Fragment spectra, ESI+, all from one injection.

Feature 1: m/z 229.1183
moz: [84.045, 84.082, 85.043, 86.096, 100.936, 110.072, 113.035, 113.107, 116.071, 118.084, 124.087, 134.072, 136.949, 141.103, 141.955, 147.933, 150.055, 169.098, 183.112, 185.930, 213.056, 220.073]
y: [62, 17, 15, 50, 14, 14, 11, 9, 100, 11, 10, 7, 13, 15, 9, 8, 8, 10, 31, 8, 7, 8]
assignment: ["C4H6NO+", null, null, "C5H12N+", null, null, "C4H5N2O2+", "C6H13N2+", "C5H10NO2+", null, null, null, null, "C7H13N2O+", null, null, "C8H8NO2+", null, "C9H15N2O2+", null, null, null]
Interpretation: Ion formula C10H17N2O4+; adduct and structure open. Likely class: Carboxylic acids and derivatives. tR 132 s.

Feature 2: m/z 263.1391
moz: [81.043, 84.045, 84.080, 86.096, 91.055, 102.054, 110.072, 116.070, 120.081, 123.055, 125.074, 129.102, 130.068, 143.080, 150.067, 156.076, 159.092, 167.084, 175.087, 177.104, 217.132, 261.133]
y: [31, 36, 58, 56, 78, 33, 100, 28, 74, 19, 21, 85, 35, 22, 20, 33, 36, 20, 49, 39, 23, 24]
assignment: [null, "C4H6NO+", "C5H10N+", "C5H12N+", "C7H7+", "C4H8NO2+", null, "C5H10NO2+", "C8H10N+", "C6H7N2O+", null, "C6H13N2O+", null, null, "C9H10O2+•", null, "C10H11N2+", null, "C10H11N2O+", null, null, null]
Interpretation: Likely formula C14H18N2O3 ([M+H]+, ion C14H19N2O3+). tR 140 s.

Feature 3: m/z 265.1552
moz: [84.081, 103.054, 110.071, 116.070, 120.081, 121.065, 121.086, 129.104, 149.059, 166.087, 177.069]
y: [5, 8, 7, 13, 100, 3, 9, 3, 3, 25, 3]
assignment: ["C5H10N+", "C8H7+", null, "C5H10NO2+", "C8H10N+", null, null, null, null, "C9H12NO2+", null]
Interpretation: Likely formula C14H20N2O3 ([M+H]+, ion C14H21N2O3+). Likely class: Carboxylic acids and derivatives. tR 144 s.

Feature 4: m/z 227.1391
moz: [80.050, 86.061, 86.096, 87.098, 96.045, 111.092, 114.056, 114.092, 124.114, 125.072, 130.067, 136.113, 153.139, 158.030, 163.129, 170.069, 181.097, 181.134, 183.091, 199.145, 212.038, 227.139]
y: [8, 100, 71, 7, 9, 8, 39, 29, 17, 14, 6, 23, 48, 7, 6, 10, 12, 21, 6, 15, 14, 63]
assignment: [null, "C4H8NO+", "C5H12N+", null, null, null, "C5H8NO2+", "C6H12NO+", null, null, null, "C9H14N+", "C9H17N2+", null, null, null, null, "C10H17N2O+", null, "C10H19N2O2+", null, "C11H19N2O3+ (precursor)"]
Interpretation: Formula C11H18N2O3, ion [M+H]+. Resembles cyclo(L-Leu-L-4-Hyp) (CC(C)CC1NC(=O)C2CC(O)CN2C1=O) but not peak for peak; possibly an isomer. Class: Organic acids and derivatives / Carboxylic acids and derivatives. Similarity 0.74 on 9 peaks. tR 147 s.

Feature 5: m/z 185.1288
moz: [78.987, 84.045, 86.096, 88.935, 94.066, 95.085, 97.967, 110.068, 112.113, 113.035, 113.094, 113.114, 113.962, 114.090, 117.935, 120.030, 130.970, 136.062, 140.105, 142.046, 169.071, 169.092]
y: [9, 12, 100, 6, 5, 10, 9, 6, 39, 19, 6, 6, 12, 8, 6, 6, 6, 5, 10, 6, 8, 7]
assignment: [null, "C4H6NO+", "C5H12N+", null, null, "C7H11+", null, null, "C7H14N+", "C4H5N2O2+", null, null, null, "C6H12NO+", null, null, null, null, null, null, null, null]
Interpretation: Ion formula C9H17N2O2+; adduct and structure open. tR 148 s.

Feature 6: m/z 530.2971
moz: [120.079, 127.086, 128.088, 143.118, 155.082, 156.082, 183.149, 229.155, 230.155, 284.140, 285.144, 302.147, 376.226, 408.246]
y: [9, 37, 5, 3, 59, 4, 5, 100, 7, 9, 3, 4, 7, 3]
assignment: [null, "C6H11N2O+", null, null, "C7H11N2O2+", null, "C10H19N2O+", "C11H21N2O3+", null, null, null, "C11H20N5O5+", "C25H30NO2+", null]
Interpretation: Likely formula C27H39N5O6 ([M+H]+, ion C27H40N5O6+). Likely class: Polypeptides. tR 170 s.
Structure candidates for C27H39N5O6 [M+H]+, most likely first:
CCC(C)C(NC(=O)C1CCCN1C(=O)C(Cc1ccccc1)NC(=O)C1CCCN1C(=O)CN)C(=O)O (0.49)
CC(C)CC(NC(=O)C1CCCN1C(=O)C(Cc1ccccc1)NC(=O)C1CCCN1C(=O)CN)C(=O)O (0.21)
not listed (0.30)

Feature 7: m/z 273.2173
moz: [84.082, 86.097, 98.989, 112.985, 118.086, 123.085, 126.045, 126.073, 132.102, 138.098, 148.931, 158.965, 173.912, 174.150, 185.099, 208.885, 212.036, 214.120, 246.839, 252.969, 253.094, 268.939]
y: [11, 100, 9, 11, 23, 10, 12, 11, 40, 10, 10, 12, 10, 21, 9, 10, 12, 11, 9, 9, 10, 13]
assignment: [null, "C5H12N+", null, null, "C5H12NO2+", null, null, null, "C6H14NO2+", null, null, null, null, null, null, null, null, null, null, null, null, null]
Interpretation: Ion formula C14H29N2O3+; adduct and structure open. Likely class: Carboxylic acids and derivatives. tR 182 s.

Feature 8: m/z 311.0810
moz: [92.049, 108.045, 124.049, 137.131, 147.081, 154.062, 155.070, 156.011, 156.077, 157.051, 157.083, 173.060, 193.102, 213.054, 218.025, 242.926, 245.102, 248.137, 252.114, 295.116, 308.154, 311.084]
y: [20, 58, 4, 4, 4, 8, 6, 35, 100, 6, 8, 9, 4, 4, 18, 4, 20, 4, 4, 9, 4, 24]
assignment: ["C6H6N+", "C6H6NO+", null, null, null, null, "C8H11O3+", "C6H6NO2S+", "C6H10N3O2+", null, null, null, null, null, "C9H6N4OS+•", null, null, null, null, null, null, "C12H15N4O4S+ (precursor)"]
Interpretation: C12H14N4O4S, [M+H]+: Sulfadimethoxine or an isomer (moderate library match). O(C)c1cc(NS(=O)(=O)c2ccc(N)cc2)nc(OC)n1 Ambiguous: Sulfadoxine (COc1ncnc(NS(=O)(=O)c2ccc(N)cc2)c1OC) fits too. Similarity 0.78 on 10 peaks. tR 202 s.

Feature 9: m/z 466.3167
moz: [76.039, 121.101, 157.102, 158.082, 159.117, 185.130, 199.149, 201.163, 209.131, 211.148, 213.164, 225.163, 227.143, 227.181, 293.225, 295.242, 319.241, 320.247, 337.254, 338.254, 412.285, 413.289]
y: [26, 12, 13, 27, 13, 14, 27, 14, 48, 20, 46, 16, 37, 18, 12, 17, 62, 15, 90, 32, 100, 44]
assignment: ["C2H6NO2+", "C9H13+", null, "C7H12NO3+ (piece *C(C)CCC(=O)NCC(=O)O)", "C12H15+", null, "C15H19+", "C15H21+", "C16H17+", "C16H19+", "C16H21+", "C17H21+", "C16H19O+", null, null, null, "C24H31+", null, "C24H33O+", null, "C26H38NO3+", null]
Interpretation: Level 2: glycocholic acid | C26H43NO6 | [M+H]+ | CC(CCC(=O)NCC(=O)O)C1CCC2C3C(O)CC4CC(O)CCC4(C)C3CC(O)C12C. (Lipids and lipid-like molecules > Steroids and steroid derivatives). tR 254 s.

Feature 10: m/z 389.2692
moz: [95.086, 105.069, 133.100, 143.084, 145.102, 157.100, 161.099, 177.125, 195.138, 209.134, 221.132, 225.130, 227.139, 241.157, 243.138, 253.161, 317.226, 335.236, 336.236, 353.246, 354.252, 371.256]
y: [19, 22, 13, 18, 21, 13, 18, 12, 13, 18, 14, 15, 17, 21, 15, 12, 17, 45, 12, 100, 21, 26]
assignment: ["C7H11+", "C8H9+", "C10H13+", null, "C11H13+", "C12H13+", null, null, "C12H19O2+", null, null, null, null, null, "C16H19O2+", null, "C24H29+", "C24H31O+", null, "C24H33O2+", null, null]
Interpretation: Ion formula C24H37O4+; adduct and structure open. Likely class: Steroids and steroid derivatives. tR 266 s.
Structure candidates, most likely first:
3,12-Diketocholanic acid, CC(CCC(=O)O)C1CCC2C3CCC4CC(=O)CCC4(C)C3CC(=O)C12C as [M+H]+ (0.22)
7-Ketodeoxycholic acid, CC(CCC(=O)O)C1CCC2C3C(=O)CC4CC(O)CCC4(C)C3CC(O)C12C as [M+H-H2O]+ (0.03)
not listed (0.75)

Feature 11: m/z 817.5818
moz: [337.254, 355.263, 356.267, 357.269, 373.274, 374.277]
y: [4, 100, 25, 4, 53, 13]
assignment: ["C24H33O+", "C24H35O2+", null, null, "C24H37O3+", null]
Interpretation: Ion formula C48H81O10+; adduct and structure open. Likely class: Steroids and steroid derivatives. tR 292 s.
Structure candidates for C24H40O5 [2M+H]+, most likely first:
cholic acid, CC(CCC(=O)O)C1CCC2C3C(O)CC4CC(O)CCC4(C)C3CC(O)C12C (0.30)
not listed (0.70)

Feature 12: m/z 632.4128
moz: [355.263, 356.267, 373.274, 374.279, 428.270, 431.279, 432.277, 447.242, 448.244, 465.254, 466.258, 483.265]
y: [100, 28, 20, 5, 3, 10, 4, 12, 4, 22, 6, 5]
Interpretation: No annotation. tR 293 s.

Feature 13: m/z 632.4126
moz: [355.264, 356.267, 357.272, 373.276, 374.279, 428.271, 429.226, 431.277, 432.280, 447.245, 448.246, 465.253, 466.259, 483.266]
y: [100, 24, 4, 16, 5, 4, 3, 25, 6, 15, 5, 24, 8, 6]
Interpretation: No confident match or formula. tR 294 s.

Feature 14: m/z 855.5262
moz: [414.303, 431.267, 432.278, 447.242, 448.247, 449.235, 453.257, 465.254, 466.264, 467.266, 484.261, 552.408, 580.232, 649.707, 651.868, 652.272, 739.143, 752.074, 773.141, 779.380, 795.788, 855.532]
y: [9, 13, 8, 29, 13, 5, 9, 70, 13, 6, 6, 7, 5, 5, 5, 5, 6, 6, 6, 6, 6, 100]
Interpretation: No annotation. tR 297 s.

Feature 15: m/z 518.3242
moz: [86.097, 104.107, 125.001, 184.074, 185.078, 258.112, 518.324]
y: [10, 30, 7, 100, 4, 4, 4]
assignment: ["C5H12N+", "C5H14NO+", "C2H6O4P+", "C5H15NO4P+", null, "C15H16NO3+", "C26H49NO7P+ (precursor)"]
Interpretation: LPC 18:3, C26H48NO7P, [M+H]+; lysophosphatidylcholine by its class-specific fragments. tR 341 s.

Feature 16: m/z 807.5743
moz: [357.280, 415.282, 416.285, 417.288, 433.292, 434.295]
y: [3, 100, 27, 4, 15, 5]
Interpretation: Ion formula C48H80NaO8+; adduct and structure open. Likely class: Steroids and steroid derivatives. tR 355 s.

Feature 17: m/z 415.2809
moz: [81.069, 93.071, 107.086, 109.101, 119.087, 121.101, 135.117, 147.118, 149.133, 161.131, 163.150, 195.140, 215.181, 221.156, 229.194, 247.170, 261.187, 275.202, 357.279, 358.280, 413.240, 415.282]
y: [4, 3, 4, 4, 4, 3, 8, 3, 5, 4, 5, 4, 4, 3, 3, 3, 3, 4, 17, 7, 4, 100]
assignment: ["C6H9+", "C7H9+", "C8H11+", "C8H13+", null, "C9H13+", "C10H15+", "C11H15+", "C11H17+", "C12H17+", null, null, "C16H23+", null, null, "C16H23O2+", null, "C18H27O2+", "C24H37O2+", null, null, "C24H40NaO4+ (precursor)"]
Interpretation: Ion formula C24H40NaO4+; adduct and structure open. Likely class: Steroids and steroid derivatives. May be an in-source fragment. tR 358 s.

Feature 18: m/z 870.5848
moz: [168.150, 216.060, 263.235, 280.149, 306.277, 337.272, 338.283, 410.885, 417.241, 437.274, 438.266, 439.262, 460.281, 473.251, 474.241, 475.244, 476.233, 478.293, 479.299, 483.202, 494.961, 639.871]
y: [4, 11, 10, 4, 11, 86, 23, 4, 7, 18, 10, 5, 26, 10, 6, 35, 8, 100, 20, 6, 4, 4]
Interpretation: No confident match or formula. tR 360 s.

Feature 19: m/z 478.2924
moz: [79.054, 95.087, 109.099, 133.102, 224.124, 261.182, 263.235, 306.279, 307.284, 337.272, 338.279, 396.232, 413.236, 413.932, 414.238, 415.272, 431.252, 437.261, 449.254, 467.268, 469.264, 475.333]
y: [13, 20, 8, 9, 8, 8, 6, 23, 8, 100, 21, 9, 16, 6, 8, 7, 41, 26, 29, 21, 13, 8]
assignment: ["C6H7+", null, null, "C10H13+", null, null, null, "C20H36NO+", null, "C21H37O3+", null, "C21H35NO4P+", null, null, null, null, null, null, null, null, null, null]
Interpretation: lysophosphatidylethanolamine; LPE 18:2; C23H44NO7P; [M+H]+. Possibly an in-source product of scan 18. tR 360 s.

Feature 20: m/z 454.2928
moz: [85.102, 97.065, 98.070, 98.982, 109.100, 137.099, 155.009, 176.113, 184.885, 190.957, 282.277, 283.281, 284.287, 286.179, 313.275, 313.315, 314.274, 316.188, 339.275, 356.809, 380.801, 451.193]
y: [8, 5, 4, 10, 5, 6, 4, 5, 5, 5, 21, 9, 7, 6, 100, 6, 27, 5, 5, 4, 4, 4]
assignment: [null, "C6H9O+", null, null, "C8H13+", null, null, null, null, null, null, null, null, "C11H29NO5P+", "C19H37O3+", null, null, "C12H31NO6P+", null, null, null, null]
Interpretation: LPE 16:0, C21H44NO7P, [M+H]+; lysophosphatidylethanolamine by its class-specific fragments. tR 370 s.

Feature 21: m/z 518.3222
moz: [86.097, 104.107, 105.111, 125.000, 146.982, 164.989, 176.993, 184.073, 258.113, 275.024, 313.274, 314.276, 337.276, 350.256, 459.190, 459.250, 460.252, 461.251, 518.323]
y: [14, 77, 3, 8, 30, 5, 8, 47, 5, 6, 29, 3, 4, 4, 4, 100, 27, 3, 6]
assignment: ["C5H12N+", "C5H14NO+", null, null, "C2H5NaO4P+", null, null, null, null, null, "C19H37O3+", null, null, null, null, "C21H41NaO7P+", null, null, "C24H50NNaO7P+ (precursor)"]
Interpretation: [M+Na]+ of C24H50NO7P. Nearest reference: LPC 16:0; the fit is partial. The spectrum gives chain length, not branching or attachment site. Class: lysophosphatidylcholine. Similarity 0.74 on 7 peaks. tR 372 s.

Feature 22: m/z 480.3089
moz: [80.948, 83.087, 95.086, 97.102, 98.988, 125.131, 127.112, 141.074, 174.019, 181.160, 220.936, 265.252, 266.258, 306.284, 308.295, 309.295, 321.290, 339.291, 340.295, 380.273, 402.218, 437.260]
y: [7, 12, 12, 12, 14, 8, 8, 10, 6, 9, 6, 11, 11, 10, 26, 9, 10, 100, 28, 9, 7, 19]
assignment: [null, null, "C7H11+", "C7H13+", null, null, "C8H15O+", null, null, null, null, "C18H33O+", null, null, "C20H38NO+", null, null, "C21H39O3+", null, null, null, null]
Interpretation: [M+H]+ of LPE 18:1, C23H46NO7P (rule-based lipid annotation). tR 379 s.

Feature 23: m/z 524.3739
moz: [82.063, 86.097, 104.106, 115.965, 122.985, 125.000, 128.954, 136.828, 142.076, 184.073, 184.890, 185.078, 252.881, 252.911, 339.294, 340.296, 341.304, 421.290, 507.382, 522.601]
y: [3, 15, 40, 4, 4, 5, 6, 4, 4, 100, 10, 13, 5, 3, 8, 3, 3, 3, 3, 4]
assignment: [null, "C5H12N+", "C5H14NO+", null, "C2H4O4P+", "C2H6O4P+", null, null, null, "C5H15NO4P+", null, null, null, null, null, null, null, null, null, null]
Interpretation: Lipid: LPC 18:0 (C26H54NO7P, [M+H]+). The spectrum gives chain length, not branching or attachment site. tR 396 s.

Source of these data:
Source: Mobiluncus mulieris
MS platform: maXis
Preparation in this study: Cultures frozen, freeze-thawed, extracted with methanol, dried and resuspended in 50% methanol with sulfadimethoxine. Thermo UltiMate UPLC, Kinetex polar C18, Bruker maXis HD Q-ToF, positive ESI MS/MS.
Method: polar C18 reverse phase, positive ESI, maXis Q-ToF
Extract: methanol
Material: bacterial culture
Time: 72 h anaerobic incubation
Strain: Mobiluncus mulieris UPII 28_I
Medium: fecal culture medium with bile salts
Data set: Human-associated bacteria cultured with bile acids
